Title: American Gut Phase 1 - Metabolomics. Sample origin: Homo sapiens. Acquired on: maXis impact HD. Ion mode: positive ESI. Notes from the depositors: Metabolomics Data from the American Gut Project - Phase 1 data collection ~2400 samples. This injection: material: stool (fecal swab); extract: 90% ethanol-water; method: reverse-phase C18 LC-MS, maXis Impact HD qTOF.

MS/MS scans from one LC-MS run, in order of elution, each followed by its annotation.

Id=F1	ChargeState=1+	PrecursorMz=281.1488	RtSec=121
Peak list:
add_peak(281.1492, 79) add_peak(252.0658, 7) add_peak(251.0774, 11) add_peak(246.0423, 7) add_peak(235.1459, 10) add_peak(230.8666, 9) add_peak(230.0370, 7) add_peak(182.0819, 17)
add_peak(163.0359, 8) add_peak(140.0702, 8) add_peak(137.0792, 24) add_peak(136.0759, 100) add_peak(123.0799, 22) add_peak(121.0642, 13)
C14H21N2O4+; most likely C14H20N2O4 as [M+H]+. No structure assigned. Likely class: Carboxylic acids and derivatives.
Possible structures for C14H20N2O4 [M+H]+ (probability): 0.30 Tyrosyl-Valine, CC(C)C(NC(=O)C(N)Cc1ccc(O)cc1)C(=O)O | 0.04 Val-Tyr, CC(C)C(N)C(=O)NC(Cc1ccc(O)cc1)C(=O)O | 0.04 CCCC(NC(=O)C(N)Cc1ccc(O)cc1)C(=O)O (in silico) | 0.62 not listed
Assigned peaks: 281.1492 = C14H21N2O4+ (precursor) | 182.0819 = C9H12NO3+ (loss of C5H9NO) | 140.0702 = C7H10NO2+ | 136.0759 = C8H10NO+ | 123.0799 = C8H11O+ | 121.0642 = C8H9O+

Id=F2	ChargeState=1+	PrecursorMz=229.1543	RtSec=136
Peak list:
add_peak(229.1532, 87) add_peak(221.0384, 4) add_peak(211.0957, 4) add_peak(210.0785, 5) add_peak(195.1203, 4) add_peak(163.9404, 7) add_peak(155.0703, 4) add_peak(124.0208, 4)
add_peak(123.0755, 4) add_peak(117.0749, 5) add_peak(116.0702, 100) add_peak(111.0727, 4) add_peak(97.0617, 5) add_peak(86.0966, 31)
C11H21N2O3+; most likely C11H20N2O3 as [M+H]+. No structure assigned. Likely class: Carboxylic acids and derivatives.
Possible structures for C11H20N2O3 [M+H]+ (probability): 0.20 H-Ile-Pro-OH, CCC(C)C(N)C(=O)N1CCCC1C(=O)O | 0.03 Leucylproline, CC(C)CC(N)C(=O)N1CCCC1C(=O)O | 0.77 not listed
Assigned peaks: 229.1532 = C11H21N2O3+ (precursor) | 155.0703 = C8H11O3+ (loss of C3H10N2) | 116.0702 = C5H10NO2+ | 86.0966 = C5H12N+

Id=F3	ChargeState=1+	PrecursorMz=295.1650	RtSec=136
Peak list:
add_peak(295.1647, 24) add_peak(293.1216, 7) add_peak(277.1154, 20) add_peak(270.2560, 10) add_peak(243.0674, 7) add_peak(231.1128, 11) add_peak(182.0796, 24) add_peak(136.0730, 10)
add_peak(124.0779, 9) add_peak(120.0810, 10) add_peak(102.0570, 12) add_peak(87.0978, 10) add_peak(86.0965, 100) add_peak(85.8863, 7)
C15H23N2O4+; most likely C15H22N2O4 as [M+H]+. No structure assigned. Likely class: Carboxylic acids and derivatives.
Possible structures for C15H22N2O4 [M+H]+ (probability): 0.22 H-Leu-Tyr-OH, CC(C)CC(N)C(=O)NC(Cc1ccc(O)cc1)C(=O)O | 0.09 Ile-Tyr, CCC(C)C(N)C(=O)NC(Cc1ccc(O)cc1)C(=O)O | 0.69 not listed
Assigned peaks: 295.1647 = C15H23N2O4+ (precursor) | 231.1128 = C13H15N2O2+ (loss of C2H8O2) | 120.0810 = C8H10N+ | 86.0965 = C5H12N+

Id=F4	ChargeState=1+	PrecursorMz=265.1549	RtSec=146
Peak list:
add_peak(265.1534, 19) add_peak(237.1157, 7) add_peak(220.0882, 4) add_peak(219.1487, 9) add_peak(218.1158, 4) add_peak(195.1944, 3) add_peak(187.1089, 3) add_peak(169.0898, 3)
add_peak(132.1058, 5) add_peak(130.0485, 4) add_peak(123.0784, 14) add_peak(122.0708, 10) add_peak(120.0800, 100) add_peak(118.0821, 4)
C14H21N2O3+; most likely C14H20N2O3 as [M+H]+. No structure assigned. Likely class: Carboxylic acids and derivatives.
Possible structures for C14H20N2O3 [M+H]+ (probability): 0.32 Phenylalanylvaline, CC(C)C(NC(=O)C(N)Cc1ccccc1)C(=O)O | 0.68 not listed
Assigned peaks: 265.1534 = C14H21N2O3+ (precursor) | 219.1487 = C13H19N2O+ (loss of CH2O2) | 218.1158 = C13H16NO2+ (loss of CH5NO) | 120.0800 = C8H10N+

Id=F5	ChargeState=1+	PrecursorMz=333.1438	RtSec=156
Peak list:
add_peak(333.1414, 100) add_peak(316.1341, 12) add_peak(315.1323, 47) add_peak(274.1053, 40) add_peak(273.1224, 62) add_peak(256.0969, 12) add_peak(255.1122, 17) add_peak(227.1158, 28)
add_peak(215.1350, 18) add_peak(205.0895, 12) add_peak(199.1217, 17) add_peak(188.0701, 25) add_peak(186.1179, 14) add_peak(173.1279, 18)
Best ion formula, uncertain: C17H21N2O5+.
Assigned peaks: 333.1414 = C17H21N2O5+ (precursor) | 315.1323 = C17H19N2O4+ (loss of H2O) | 274.1053 = C15H16NO4+ (loss of C2H5NO) | 273.1224 = C15H17N2O3+ (loss of C2H4O2) | 256.0969 = C15H14NO3+ (loss of C2H7NO2) | 255.1122 = C15H15N2O2+ (loss of C2H6O3) | 227.1158 = C11H17NO4+• | 199.1217 = C13H15N2+ | 188.0701 = C11H10NO2+

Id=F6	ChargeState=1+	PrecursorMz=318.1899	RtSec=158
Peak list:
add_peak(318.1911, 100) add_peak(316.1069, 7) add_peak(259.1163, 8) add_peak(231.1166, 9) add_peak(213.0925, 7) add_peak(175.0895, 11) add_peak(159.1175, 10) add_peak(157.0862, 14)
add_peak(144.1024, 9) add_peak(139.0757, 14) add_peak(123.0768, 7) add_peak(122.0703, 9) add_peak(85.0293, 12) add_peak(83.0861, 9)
[M+H]+ of CAR 8:1;O2, C15H27NO6 (rule-based lipid annotation). The places of the oxygens and of any double bond are not determined.
Assigned peaks: 318.1911 = C15H28NO6+ (precursor) | 259.1163 = C12H19O6+ (loss of C3H9N) | 159.1175 = C12H15+ | 157.0862 = C8H13O3+ | 144.1024 = C7H14NO2+ | 139.0757 = C8H11O2+ | 83.0861 = C6H11+

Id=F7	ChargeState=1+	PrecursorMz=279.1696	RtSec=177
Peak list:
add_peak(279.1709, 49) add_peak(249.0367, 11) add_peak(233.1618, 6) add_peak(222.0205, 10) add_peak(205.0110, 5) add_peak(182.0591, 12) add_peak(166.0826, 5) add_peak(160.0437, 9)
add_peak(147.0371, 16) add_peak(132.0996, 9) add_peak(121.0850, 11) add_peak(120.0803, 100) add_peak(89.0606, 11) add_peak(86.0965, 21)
C15H23N2O3+; most likely C15H22N2O3 as [M+H]+. No structure assigned. Likely class: Carboxylic acids and derivatives.
Assigned peaks: 279.1709 = C15H23N2O3+ (precursor) | 120.0803 = C8H10N+ | 86.0965 = C5H12N+

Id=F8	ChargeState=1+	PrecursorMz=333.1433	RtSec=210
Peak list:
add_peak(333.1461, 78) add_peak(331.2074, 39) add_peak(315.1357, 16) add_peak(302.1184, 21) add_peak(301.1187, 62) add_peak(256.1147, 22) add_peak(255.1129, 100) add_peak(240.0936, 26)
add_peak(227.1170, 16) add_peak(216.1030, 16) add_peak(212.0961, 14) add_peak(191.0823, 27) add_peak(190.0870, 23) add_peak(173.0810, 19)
C17H21N2O5+; most likely C17H20N2O5 as [M+H]+. No structure assigned.
Assigned peaks: 333.1461 = C17H21N2O5+ (precursor) | 301.1187 = C16H17N2O4+ (loss of CH4O) | 255.1129 = C15H15N2O2+ (loss of C2H6O3) | 227.1170 = C14H15N2O+ | 191.0823 = C10H11N2O2+ | 190.0870 = C11H12NO2+ | 173.0810 = C8H13O4+
